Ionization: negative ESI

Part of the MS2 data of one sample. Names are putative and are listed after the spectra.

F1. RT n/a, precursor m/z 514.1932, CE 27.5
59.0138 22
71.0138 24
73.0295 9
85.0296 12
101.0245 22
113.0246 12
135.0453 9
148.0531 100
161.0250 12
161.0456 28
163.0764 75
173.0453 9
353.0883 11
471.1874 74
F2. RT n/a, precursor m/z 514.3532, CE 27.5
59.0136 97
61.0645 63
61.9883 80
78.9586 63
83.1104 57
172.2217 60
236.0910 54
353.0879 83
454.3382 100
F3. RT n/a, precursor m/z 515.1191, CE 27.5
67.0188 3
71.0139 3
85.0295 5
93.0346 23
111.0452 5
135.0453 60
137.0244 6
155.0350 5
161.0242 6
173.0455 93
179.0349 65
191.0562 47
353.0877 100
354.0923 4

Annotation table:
F1 (514.1932): Best ion formula, uncertain: C23H32NO12-. (p = 0.82).
Peak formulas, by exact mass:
- 471.1874 C22H31O11- loss of HNCO
- 353.0883 C16H17O9-
- 173.0453 C7H9O5-
- 163.0764 C10H11O2-
- 161.0456 C6H9O5-
- 161.0250 C9H5O3-
- 148.0531 C9H8O2-•
- 135.0453 C8H7O2-
- 113.0246 C5H5O3-
- 101.0245 C4H5O3-
- 85.0296 C4H5O2-
- 73.0295 C3H5O2-
- 71.0138 C3H3O2-
- 59.0138 C2H3O2-
F2 (514.3532): Unknown.
F3 (515.1191): [M-H]-, C25H24O12, O=C(C=Cc1ccc(O)c(O)c1)OC1CC(O)(C(=O)O)CC(O)C1OC(=O)C=Cc1ccc(O)c(O)c1, 3,4-di-O-caffeoylquinic acid [level 2]. (Organic oxygen compounds / Organooxygen compounds).
Peak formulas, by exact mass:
- 353.0877 C16H17O9-
- 191.0562 C7H11O6- quinate
- 179.0349 C9H7O4- caffeate
- 173.0455 C7H9O5-
- 161.0242 C9H5O3- (*C(=O)C=Cc1ccc(O)c(O)c1)
- 155.0350 C7H7O4-
- 137.0244 C7H5O3-
- 135.0453 C8H7O2- (*C=Cc1ccc(O)c(O)c1)
- 111.0452 C6H7O2-
- 93.0346 C6H5O-
- 85.0295 C4H5O2-
- 71.0139 C3H3O2-
- 67.0188 C4H3O-
